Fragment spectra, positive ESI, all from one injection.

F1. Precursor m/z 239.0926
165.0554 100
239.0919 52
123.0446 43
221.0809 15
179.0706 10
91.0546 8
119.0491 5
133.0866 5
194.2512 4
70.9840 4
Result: Composition C12H15O5+; not identified further. Estimated probability 0.99. tR 219 s.
Peaks:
239.0919 = C12H15O5+ precursor
221.0809 = C12H13O4+ (loss of H2O)
179.0706 = C10H11O3+ (loss of C2H4O2)
165.0554 = C9H9O3+ (loss of C3H6O2)
123.0446 = C7H7O2+
119.0491 = C8H7O+
91.0546 = C7H7+

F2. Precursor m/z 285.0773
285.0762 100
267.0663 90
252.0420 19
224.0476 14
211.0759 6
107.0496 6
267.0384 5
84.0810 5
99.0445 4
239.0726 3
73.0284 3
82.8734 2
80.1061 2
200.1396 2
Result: C16H13O5+; most likely C16H12O5 as [M+H]+. No structure assigned. Estimated probability 0.89. tR 215 s.
Peaks:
285.0762 = C16H13O5+ precursor
267.0663 = C16H11O4+ (loss of H2O)
252.0420 = C15H8O4+•
224.0476 = C14H8O3+•
211.0759 = C14H11O2+ (loss of C2H2O3)
107.0496 = C7H7O+
99.0445 = C5H7O2+

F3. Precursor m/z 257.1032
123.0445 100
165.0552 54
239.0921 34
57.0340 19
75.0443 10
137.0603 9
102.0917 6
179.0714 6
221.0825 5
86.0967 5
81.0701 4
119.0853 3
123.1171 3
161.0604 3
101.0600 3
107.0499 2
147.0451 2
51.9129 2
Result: Composition C12H17O6+; not identified further. Class: Glycerolipids. Estimated probability 1.00. tR 218 s.
Peaks:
239.0921 = C12H15O5+ (loss of H2O)
221.0825 = C12H13O4+ (loss of 2 H2O)
179.0714 = C10H11O3+ (loss of C2H6O3)
165.0552 = C9H9O3+ (loss of C3H8O3)
137.0603 = C8H9O2+
123.0445 = C7H7O2+
75.0443 = C3H7O2+
57.0340 = C3H5O+

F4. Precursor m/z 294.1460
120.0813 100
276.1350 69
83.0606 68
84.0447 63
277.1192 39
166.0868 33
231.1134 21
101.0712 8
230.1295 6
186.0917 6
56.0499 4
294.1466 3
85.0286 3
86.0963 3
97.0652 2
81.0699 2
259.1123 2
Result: Composition C14H20N3O4+; not identified further. Class: Carboxylic acids and derivatives. Estimated probability 1.00. tR 188 s.
Peaks:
294.1466 = C14H20N3O4+ precursor
277.1192 = C14H17N2O4+ (loss of NH3)
276.1350 = C14H18N3O3+ (loss of H2O)
231.1134 = C13H15N2O2+ (loss of CH5NO2)
230.1295 = C13H16N3O+ (loss of CH2O2 + H2O)
186.0917 = C12H12NO+
166.0868 = C9H12NO2+
120.0813 = C8H10N+
101.0712 = C4H9N2O+
84.0447 = C4H6NO+
83.0606 = C4H7N2+
56.0499 = C3H6N+

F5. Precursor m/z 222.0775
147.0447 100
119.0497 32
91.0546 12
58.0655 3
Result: Composition C11H12NO4+; not identified further. Estimated probability 1.00. tR 215 s.
Peaks:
147.0447 = C9H7O2+ (loss of C2H5NO2)
119.0497 = C8H7O+
91.0546 = C7H7+

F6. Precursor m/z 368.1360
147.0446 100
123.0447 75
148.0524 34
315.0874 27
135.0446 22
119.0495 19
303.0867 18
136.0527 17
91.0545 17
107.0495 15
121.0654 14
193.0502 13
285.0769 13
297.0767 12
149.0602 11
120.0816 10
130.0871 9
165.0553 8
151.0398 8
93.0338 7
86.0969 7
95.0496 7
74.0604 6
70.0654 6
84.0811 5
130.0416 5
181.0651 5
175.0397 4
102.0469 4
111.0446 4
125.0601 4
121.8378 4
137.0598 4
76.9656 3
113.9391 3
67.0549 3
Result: C17H22NO8+; most likely C17H18O8 as [M+NH4]+. No structure assigned. Estimated probability 0.99. tR 214 s.
Peaks:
315.0874 = C17H15O6+ (loss of 2 H2O + NH3)
303.0867 = C16H15O6+ (loss of CH7NO2)
297.0767 = C17H13O5+ (loss of H9NO3)
285.0769 = C16H13O5+ (loss of CH9NO3)
193.0502 = C10H9O4+
181.0651 = C13H9O+
175.0397 = C10H7O3+
165.0553 = C9H9O3+
151.0398 = C8H7O3+
149.0602 = C9H9O2+
148.0524 = C9H8O2+•
147.0446 = C9H7O2+
136.0527 = C8H8O2+•
135.0446 = C8H7O2+
123.0447 = C7H7O2+
121.0654 = C8H9O+
119.0495 = C8H7O+
107.0495 = C7H7O+
95.0496 = C6H7O+
93.0338 = C6H5O+
91.0545 = C7H7+

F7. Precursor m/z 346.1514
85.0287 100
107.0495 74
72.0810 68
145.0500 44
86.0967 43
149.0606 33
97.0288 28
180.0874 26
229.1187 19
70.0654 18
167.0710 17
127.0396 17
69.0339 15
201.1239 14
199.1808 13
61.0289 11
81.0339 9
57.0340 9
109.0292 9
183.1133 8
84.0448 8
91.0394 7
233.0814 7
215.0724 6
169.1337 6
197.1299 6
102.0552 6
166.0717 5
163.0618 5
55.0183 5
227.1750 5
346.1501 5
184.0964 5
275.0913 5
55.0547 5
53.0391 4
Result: Composition C15H24NO8+; not identified further. Class: Organooxygen compounds. Estimated probability 1.00. tR 204 s.
Peaks:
346.1501 = C15H24NO8+ precursor
275.0913 = C15H15O5+ (loss of H9NO3)
233.0814 = C13H13O4+
180.0874 = C6H14NO5+
167.0710 = C9H11O3+
166.0717 = C5H12NO5+
149.0606 = C9H9O2+
145.0500 = C6H9O4+
127.0396 = C6H7O3+
109.0292 = C6H5O2+
107.0495 = C7H7O+
97.0288 = C5H5O2+
91.0394 = C3H7O3+
85.0287 = C4H5O2+
81.0339 = C5H5O+
69.0339 = C4H5O+
61.0289 = C2H5O2+
57.0340 = C3H5O+
55.0547 = C4H7+
55.0183 = C3H3O+
53.0391 = C4H5+

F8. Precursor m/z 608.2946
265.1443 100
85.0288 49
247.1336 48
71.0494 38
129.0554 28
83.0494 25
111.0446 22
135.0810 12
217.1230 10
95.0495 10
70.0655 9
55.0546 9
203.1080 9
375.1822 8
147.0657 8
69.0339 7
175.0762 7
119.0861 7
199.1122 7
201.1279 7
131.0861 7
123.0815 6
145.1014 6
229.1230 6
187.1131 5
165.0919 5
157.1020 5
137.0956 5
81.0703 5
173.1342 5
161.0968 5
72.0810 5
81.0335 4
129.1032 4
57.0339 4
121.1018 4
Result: C27H46NO14+; most likely C27H42O14 as [M+NH4]+. No structure assigned. Class: Prenol lipids. Estimated probability 0.98. tR 212 s.
Peaks:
265.1443 = C15H21O4+
247.1336 = C15H19O3+
229.1230 = C15H17O2+
217.1230 = C14H17O2+
203.1080 = C13H15O2+
201.1279 = C14H17O+
199.1122 = C14H15O+
187.1131 = C13H15O+
175.0762 = C11H11O2+
165.0919 = C10H13O2+
161.0968 = C11H13O+
157.1020 = C12H13+
147.0657 = C6H11O4+
145.1014 = C11H13+
135.0810 = C9H11O+
131.0861 = C10H11+
129.0554 = C6H9O3+
123.0815 = C8H11O+
119.0861 = C9H11+
111.0446 = C6H7O2+
95.0495 = C6H7O+
85.0288 = C4H5O2+
83.0494 = C5H7O+
81.0703 = C6H9+
81.0335 = C5H5O+
71.0494 = C4H7O+
69.0339 = C4H5O+
57.0339 = C3H5O+
55.0546 = C4H7+

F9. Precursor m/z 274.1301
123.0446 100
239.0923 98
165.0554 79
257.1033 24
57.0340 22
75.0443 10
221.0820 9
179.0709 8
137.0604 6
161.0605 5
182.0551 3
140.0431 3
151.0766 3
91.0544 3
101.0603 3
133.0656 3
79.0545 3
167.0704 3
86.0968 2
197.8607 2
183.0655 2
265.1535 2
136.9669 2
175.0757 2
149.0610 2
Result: C12H20NO6+; most likely C12H16O6 as [M+NH4]+. No structure assigned. Estimated probability 1.00. tR 216 s.
Peaks:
257.1033 = C12H17O6+ (loss of NH3)
239.0923 = C12H15O5+ (loss of H2O + NH3)
221.0820 = C12H13O4+ (loss of 2 H2O + NH3)
179.0709 = C10H11O3+ (loss of C2H9NO3)
165.0554 = C9H9O3+
161.0605 = C10H9O2+
137.0604 = C8H9O2+
123.0446 = C7H7O2+
75.0443 = C3H7O2+
57.0340 = C3H5O+

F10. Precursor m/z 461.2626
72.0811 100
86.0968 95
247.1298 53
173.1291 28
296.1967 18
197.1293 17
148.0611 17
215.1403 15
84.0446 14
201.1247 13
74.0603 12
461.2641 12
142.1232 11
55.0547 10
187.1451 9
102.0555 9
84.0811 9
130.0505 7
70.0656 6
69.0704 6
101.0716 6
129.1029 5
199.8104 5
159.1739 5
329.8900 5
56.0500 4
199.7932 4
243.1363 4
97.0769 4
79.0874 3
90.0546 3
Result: C20H37N4O8+; most likely C20H36N4O8 as [M+H]+. No structure assigned. Class: Polypeptides. Estimated probability 0.98. tR 213 s.
Peaks:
461.2641 = C20H37N4O8+ precursor
296.1967 = C15H26N3O3+
247.1298 = C10H19N2O5+
215.1403 = C10H19N2O3+
201.1247 = C9H17N2O3+
197.1293 = C10H17N2O2+
187.1451 = C9H19N2O2+
173.1291 = C8H17N2O2+
148.0611 = C5H10NO4+
142.1232 = C8H16NO+
130.0505 = C5H8NO3+
129.1029 = C6H13N2O+
102.0555 = C4H8NO2+
101.0716 = C4H9N2O+
86.0968 = C5H12N+
84.0811 = C5H10N+
84.0446 = C4H6NO+
74.0603 = C3H8NO+
72.0811 = C4H10N+
70.0656 = C4H8N+
69.0704 = C5H9+
56.0500 = C3H6N+
55.0547 = C4H7+
Candidates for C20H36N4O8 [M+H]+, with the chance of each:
CC(C)CC(N)C(=O)NC(C(=O)NC(C(=O)NC(CCC(=O)O)C(=O)O)C(C)C)C(C)O (in silico) 0.07
CCC(C)C(N)C(=O)NC(C(=O)NC(C(=O)NC(CCC(=O)O)C(=O)O)C(C)C)C(C)O (in silico) 0.04
other 0.89

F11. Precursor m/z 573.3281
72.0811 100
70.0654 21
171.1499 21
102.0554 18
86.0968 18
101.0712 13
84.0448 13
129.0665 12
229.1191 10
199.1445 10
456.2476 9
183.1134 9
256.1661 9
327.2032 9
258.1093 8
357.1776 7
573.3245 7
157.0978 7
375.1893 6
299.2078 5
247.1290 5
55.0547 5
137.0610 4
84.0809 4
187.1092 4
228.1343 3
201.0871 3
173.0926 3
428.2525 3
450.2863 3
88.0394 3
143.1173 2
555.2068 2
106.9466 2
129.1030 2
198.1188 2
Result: C25H45N6O9+; most likely C25H44N6O9 as [M+H]+. No structure assigned. Class: Carboxylic acids and derivatives. Estimated probability 0.96. tR 220 s.
Peaks:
573.3245 = C25H45N6O9+ precursor
456.2476 = C20H34N5O7+
375.1893 = C15H27N4O7+
357.1776 = C15H25N4O6+
299.2078 = C14H27N4O3+
258.1093 = C10H16N3O5+
256.1661 = C12H22N3O3+
247.1290 = C10H19N2O5+
229.1191 = C10H17N2O4+
199.1445 = C10H19N2O2+
187.1092 = C8H15N2O3+
183.1134 = C9H15N2O2+
171.1499 = C9H19N2O+
157.0978 = C7H13N2O2+
137.0610 = C8H9O2+
129.0665 = C5H9N2O2+
102.0554 = C4H8NO2+
101.0712 = C4H9N2O+
86.0968 = C5H12N+
84.0809 = C5H10N+
84.0448 = C4H6NO+
72.0811 = C4H10N+
70.0654 = C4H8N+
55.0547 = C4H7+

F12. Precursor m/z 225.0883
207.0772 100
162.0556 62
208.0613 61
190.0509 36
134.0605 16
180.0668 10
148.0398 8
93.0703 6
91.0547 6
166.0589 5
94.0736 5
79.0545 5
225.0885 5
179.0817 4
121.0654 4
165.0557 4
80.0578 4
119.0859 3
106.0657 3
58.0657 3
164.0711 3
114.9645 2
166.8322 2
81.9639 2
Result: Composition C10H13N2O4+; not identified further. Estimated probability 1.00. tR 212 s.
Peaks:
225.0885 = C10H13N2O4+ precursor
208.0613 = C10H10NO4+ (loss of NH3)
207.0772 = C10H11N2O3+ (loss of H2O)
190.0509 = C10H8NO3+ (loss of H2O + NH3)
180.0668 = C9H10NO3+ (loss of CH3NO)
179.0817 = C9H11N2O2+ (loss of CH2O2)
165.0557 = C9H9O3+ (loss of CH4N2O)
162.0556 = C9H8NO2+ (loss of CH5NO2)
148.0398 = C8H6NO2+ (loss of C2H7NO2)
134.0605 = C8H8NO+ (loss of C2H5NO3)
121.0654 = C8H9O+
93.0703 = C7H9+
91.0547 = C7H7+
79.0545 = C6H7+

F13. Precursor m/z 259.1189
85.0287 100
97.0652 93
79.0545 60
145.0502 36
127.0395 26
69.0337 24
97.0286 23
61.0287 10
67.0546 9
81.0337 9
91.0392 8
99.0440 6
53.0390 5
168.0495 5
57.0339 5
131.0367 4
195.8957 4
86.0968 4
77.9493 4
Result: Level 3: related to the [M+H]+ ion of 4,4-dimethyl-3-[(2S,3R,4S,5S,6R)-3,4,5-trihydroxy-6-(hydroxymethyl)oxan-2-yl]oxyoxolan-2-one, CC1(C)COC(=O)C1OC1OC(CO)C(O)C(O)C1O, with -H2O2 (-34.0055 Da). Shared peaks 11, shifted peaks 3. Formula C12H18O6, [M+H]+. The link is tentative. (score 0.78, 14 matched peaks). tR 176 s.
Peaks:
145.0502 = C6H9O4+
127.0395 = C6H7O3+
99.0440 = C5H7O2+
97.0652 = C6H9O+
97.0286 = C5H5O2+
91.0392 = C3H7O3+
85.0287 = C4H5O2+
81.0337 = C5H5O+
79.0545 = C6H7+
69.0337 = C4H5O+
67.0546 = C5H7+
61.0287 = C2H5O2+
57.0339 = C3H5O+
53.0390 = C4H5+

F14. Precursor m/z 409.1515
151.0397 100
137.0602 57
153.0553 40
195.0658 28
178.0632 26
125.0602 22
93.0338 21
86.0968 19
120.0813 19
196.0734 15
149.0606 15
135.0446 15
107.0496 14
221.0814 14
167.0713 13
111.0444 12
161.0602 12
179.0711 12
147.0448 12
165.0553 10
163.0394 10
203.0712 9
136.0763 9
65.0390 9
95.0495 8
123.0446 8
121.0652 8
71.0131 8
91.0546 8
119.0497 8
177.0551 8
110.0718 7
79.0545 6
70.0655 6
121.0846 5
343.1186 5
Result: Formula C20H24O9 ([M+H]+), rings plus double bonds: 9. No structure assigned. tR 224 s.
Peaks:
343.1186 = C19H19O6+ (loss of CH6O3)
221.0814 = C12H13O4+
203.0712 = C12H11O3+
196.0734 = C10H12O4+•
195.0658 = C10H11O4+
179.0711 = C10H11O3+
178.0632 = C10H10O3+•
177.0551 = C10H9O3+
167.0713 = C9H11O3+
165.0553 = C9H9O3+
163.0394 = C9H7O3+
161.0602 = C10H9O2+
153.0553 = C8H9O3+
151.0397 = C8H7O3+
149.0606 = C9H9O2+
147.0448 = C9H7O2+
137.0602 = C8H9O2+
135.0446 = C8H7O2+
125.0602 = C7H9O2+
123.0446 = C7H7O2+
121.0652 = C8H9O+
119.0497 = C8H7O+
111.0444 = C6H7O2+
107.0496 = C7H7O+
95.0495 = C6H7O+
93.0338 = C6H5O+
91.0546 = C7H7+
79.0545 = C6H7+
71.0131 = C3H3O2+
65.0390 = C5H5+

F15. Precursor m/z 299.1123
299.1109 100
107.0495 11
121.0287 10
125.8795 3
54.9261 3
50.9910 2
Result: C12H20NaO7+; most likely C12H20O7 as [M+Na]+. No structure assigned. This ion alone may not settle the call. Estimated probability 0.90. tR 176 s.
Peaks:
299.1109 = C12H20NaO7+ precursor
121.0287 = C7H5O2+
107.0495 = C7H7O+

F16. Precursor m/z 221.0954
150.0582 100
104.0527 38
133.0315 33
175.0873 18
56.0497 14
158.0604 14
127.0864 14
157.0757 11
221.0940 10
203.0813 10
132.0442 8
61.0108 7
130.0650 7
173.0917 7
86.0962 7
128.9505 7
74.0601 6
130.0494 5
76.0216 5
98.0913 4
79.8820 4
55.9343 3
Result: C8H17N2O3S+; most likely C8H16N2O3S as [M+H]+. No structure assigned. Estimated probability 0.98. tR 72 s.
Peaks:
221.0940 = C8H17N2O3S+ precursor
150.0582 = C5H12NO2S+ (loss of C3H5NO)
133.0315 = C5H9O2S+ (loss of C3H8N2O)
127.0864 = C6H11N2O+ (loss of C2H6O2S)
104.0527 = C4H10NS+
86.0962 = C5H12N+
76.0216 = C2H6NS+
74.0601 = C3H8NO+
61.0108 = C2H5S+
56.0497 = C3H6N+
Candidates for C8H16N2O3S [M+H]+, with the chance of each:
Alanyl-methionine, CSCCC(NC(=O)C(C)N)C(=O)O 0.30
other 0.70

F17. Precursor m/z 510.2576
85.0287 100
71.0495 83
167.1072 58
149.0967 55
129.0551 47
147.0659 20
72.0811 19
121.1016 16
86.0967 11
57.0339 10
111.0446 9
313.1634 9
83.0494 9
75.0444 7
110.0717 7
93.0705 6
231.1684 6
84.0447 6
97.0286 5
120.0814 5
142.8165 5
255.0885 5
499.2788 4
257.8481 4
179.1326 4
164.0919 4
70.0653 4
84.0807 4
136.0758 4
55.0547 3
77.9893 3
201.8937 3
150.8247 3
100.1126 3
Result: C22H40NO12+; most likely C22H36O12 as [M+NH4]+. No structure assigned. Estimated probability 0.97. tR 208 s.
Peaks:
255.0885 = C12H15O6+
167.1072 = C10H15O2+
164.0919 = C6H14NO4+
149.0967 = C10H13O+
147.0659 = C6H11O4+
129.0551 = C6H9O3+
121.1016 = C9H13+
111.0446 = C6H7O2+
97.0286 = C5H5O2+
93.0705 = C7H9+
85.0287 = C4H5O2+
83.0494 = C5H7O+
75.0444 = C3H7O2+
71.0495 = C4H7O+
57.0339 = C3H5O+

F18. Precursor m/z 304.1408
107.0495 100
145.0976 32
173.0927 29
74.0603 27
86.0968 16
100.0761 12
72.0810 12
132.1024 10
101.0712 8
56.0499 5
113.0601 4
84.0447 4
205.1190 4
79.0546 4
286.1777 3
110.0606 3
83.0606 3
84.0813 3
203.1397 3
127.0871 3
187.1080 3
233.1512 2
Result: Composition C13H22NO7+; not identified further. Class: Organooxygen compounds. Estimated probability 1.00. tR 203 s.
Peaks:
113.0601 = C6H9O2+
107.0495 = C7H7O+

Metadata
Source: Mus musculus
Instrument: Q Exactive
Study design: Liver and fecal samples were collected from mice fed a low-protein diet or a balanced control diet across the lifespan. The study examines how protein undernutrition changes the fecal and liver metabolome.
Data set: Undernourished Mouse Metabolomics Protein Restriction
